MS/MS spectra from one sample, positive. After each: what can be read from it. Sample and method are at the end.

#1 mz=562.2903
strong (>30%): 229.1548 [C11H21N2O3+]
medium (5-30%): 84.0799 [C5H10N+] 86.0604 [C4H8NO+] 86.0960 [C5H12N+] 102.0549 [C4H8NO2+] 104.0528 [C4H10NS+] 110.0711 [C5H8N3+] 115.0854 120.0801 [C8H10N+] 129.1015 [C6H13N2O+] 130.0865 [C6H12NO2+] 136.0744 141.0637 143.0829 171.0756 [C7H11N2O3+] 175.1065 185.0939 [C11H11N3+•] 203.1010 221.1303 226.1175 [C10H16N3O3+] 230.1591 286.1681 300.1611 316.1320 [C13H22N3O4S+] 360.1947 [C16H30N3O4S+] 544.2803 [C24H42N5O7S+ (loss of H2O)] 559.2939 562.2944 [C24H44N5O8S+ precursor]
Interpretation: Ion C24H44N5O8S+, likely [M+H]+ of C24H43N5O8S; structure open. Observed at 2.5 min.

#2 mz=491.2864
strong (>30%): 136.0758 [C8H10NO+] 229.1544 [C11H21N2O3+]
medium (5-30%): 120.0801 [C8H10N+] 129.1011 [C6H13N2O+] 230.1567 235.1456 [C13H19N2O2+] 245.1273 [C14H17N2O2+] 263.1360
weak (<5%): 84.0819 [C5H10N+] 86.0962 [C5H12N+] 110.0685 110.0980 112.0847 114.0675 116.0716 141.1021 159.0902 162.0946 171.0784 213.1208 221.1284 226.1173 230.1188 231.1573 241.0756 286.1806 374.1686
Interpretation: The ion is C25H39N4O6+. Class: Carboxylic acids and derivatives. Observed at 2.5 min.

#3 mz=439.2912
strong (>30%): 86.0963 [C5H12N+] 183.1489 [C10H19N2O+] 211.1442 [C11H19N2O2+] 229.1548 [C11H21N2O3+] 324.2281 [C17H30N3O3+ (loss of C5H9NO2)] 326.2094 439.2918 [C22H39N4O5+ precursor]
medium (5-30%): 98.0601 [C5H8NO+] 116.0693 212.1476 215.1376 [C10H19N2O3+] 325.2279 [C21H29N2O+ (loss of CH10N2O4)] 327.2100
weak (<5%): 87.1006 120.0806 [C8H10N+] 126.0552 [C6H8NO2+] 140.1445 181.1351 184.1541 197.1660 213.1544 225.1624 [C17H21+] 230.1571 296.2276 342.2432
Interpretation: Ion C22H39N4O5+, likely [M+H]+ of C22H38N4O5; structure open. Class: Polypeptides. Observed at 2.6 min.
Structure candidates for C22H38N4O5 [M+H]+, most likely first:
- CC(C)CC(N)C(=O)N1CCCC1C(=O)NC(CC(C)C)C(=O)N1CCCC1C(=O)O (in silico) (0.07)
- CCC(C)C(N)C(=O)N1CCCC1C(=O)NC(CC(C)C)C(=O)N1CCCC1C(=O)O (in silico) (0.04)
- CCC(C)C(NC(=O)C1CCCN1C(=O)C(N)CC(C)C)C(=O)N1CCCC1C(=O)O (in silico) (0.03)
- none of these (0.86)

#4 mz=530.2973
strong (>30%): 229.1549 [C11H21N2O3+]
medium (5-30%): 127.0862 [C6H11N2O+] 155.0814 [C7H11N2O2+] 230.1573 302.1501 [C16H20N3O3+] 376.2235 [C20H30N3O4+ (loss of C7H10N2O2)] 530.2971 [C27H40N5O6+ precursor]
weak (<5%): 120.0803 [C8H10N+] 274.1554 284.1397 399.2031
Interpretation: Ion C27H40N5O6+, likely [M+H]+ of C27H39N5O6; structure open. Observed at 2.7 min.
Structure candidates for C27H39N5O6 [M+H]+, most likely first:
- CCC(C)C(NC(=O)C1CCCN1C(=O)C(Cc1ccccc1)NC(=O)C1CCCN1C(=O)CN)C(=O)O (0.49)
- CC(C)CC(NC(=O)C1CCCN1C(=O)C(Cc1ccccc1)NC(=O)C1CCCN1C(=O)CN)C(=O)O (0.21)
- none of these (0.30)

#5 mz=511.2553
strong (>30%): 130.0654 [C9H8N+] 227.1183 [C14H15N2O+] 255.1136 [C15H15N2O2+] 283.1089 [C16H15N2O3+]
medium (5-30%): 131.0691 136.0799 228.1210 229.1571 230.1579 256.1089 284.1089 380.1561
weak (<5%): 87.1070 102.0546 112.0750 [C6H10NO+] 113.0653 124.0862 132.1031 158.0559 [C5H8N3O3+] 171.1465 199.1432 245.1200 268.1128 299.1098 303.1406 455.2681 463.9084 508.1667
Interpretation: Ion C27H35N4O6+, likely [M+H]+ of C27H34N4O6; structure open. Observed at 3.0 min.

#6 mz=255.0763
strong (>30%): 181.0755 [C12H9N2+ (loss of C2H2O3)] 209.0685 227.0821 [C13H11N2O2+ (loss of CO)] 237.0671 [C14H9N2O2+ (loss of H2O)] 255.0761 [C14H11N2O3+ precursor]
medium (5-30%): 154.0651 [C11H8N+ (loss of C3H3NO3)] 155.0643 180.0714 182.0619 182.0809 210.0745 238.0688
weak (<5%): 97.0978 129.0508 151.0471 151.0865 153.0429 167.0565 179.0578 180.1018 183.0652 195.0744 197.1134 199.0871 209.0368 228.0838 229.0616 238.1267
Interpretation: Ion C14H11N2O3+, likely [M+H]+ of C14H10N2O3; structure open. Observed at 3.1 min.
Structure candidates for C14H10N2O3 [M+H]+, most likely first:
- 9H-Pyrido(3,4-b)indole-3-carboxylic acid, 1-acetyl-, CC(=O)c1nc(C(=O)O)cc2c1[nH]c1ccccc12 (0.15)
- O=C(O)c1cc2c([nH]c3ccccc32)c(C=CO)n1 (in silico) (0.10)
- none of these (0.75)

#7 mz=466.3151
strong (>30%): 412.2837 [C26H38NO3+ (loss of 3 H2O)]
medium (5-30%): 119.0875 135.1169 171.1165 [C13H15+] 209.1318 [C16H17+] 319.2426 [C24H31+ (loss of C2H13NO6)] 337.2519 [C24H33O+ (loss of C2H11NO5)] 413.2907 [C23H41O6+ (loss of C3H3N)] 430.2948 [C26H40NO4+ (loss of 2 H2O)] 431.3024 464.2882
weak (<5%): 123.1198 133.1003 163.0856 165.1285 168.1050 183.1150 185.1316 [C14H17+] 210.1399 211.1479 [C16H19+] 217.1301 229.1530 241.1910 295.2108 [C14H31O6+ (loss of C12H13N)] 295.2433 338.2589 414.2915 448.3150
Interpretation: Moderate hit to glycocholic acid, CC(CCC(=O)NCC(=O)O)C1CCC2C3C(O)CC4CC(O)CCC4(C)C3CC(O)C12C; C26H43NO6 as [M+H]+. The formula is firmer than the structure. Class: Lipids and lipid-like molecules / Steroids and steroid derivatives. Observed at 3.2 min.

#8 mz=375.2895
strong (>30%): 161.1313 [C12H17+] 357.2775 [C24H37O2+ (loss of H2O)]
medium (5-30%): 81.0723 91.0573 99.0419 112.0760 121.1019 [C9H13+] 122.1053 136.9247 155.0053 155.1037 162.1510 163.1489 [C12H19+] 175.1149 181.0970 189.1547 211.1659 215.1770 223.1129 243.0278 261.1831 [C17H25O2+ (loss of C7H14O)] 265.1122 283.2121 291.0753 301.2047 313.1070 329.1428 339.2672 [C24H35O+ (loss of 2 H2O)]
Interpretation: The ion is C24H39O3+. Class: Steroids and steroid derivatives. Observed at 3.7 min.
Structure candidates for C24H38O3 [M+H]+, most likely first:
- CC(CCC(=O)O)C1CCC2C3C(=O)CC4CCCCC4(C)C3CCC12C (0.07)
- CC(CCCO)C1CCC2C3C(=O)C=C4CC(O)CCC4(C)C3CCC12C (0.04)
- none of these (0.89)

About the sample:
Source given for the study: Homo sapiens
Mass spectrometer: maXis
Preparation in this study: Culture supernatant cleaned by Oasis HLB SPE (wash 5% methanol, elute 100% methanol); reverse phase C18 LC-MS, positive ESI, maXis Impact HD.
Setting: aerobic
Medium: reinforced clostridial medium
Strain: Achromobacter xylosoxidans C54
Method: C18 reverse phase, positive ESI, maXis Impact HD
Extract: SPE, 100% methanol elution
Material: culture supernatant
Dataset: HMP cultures full set
Accession: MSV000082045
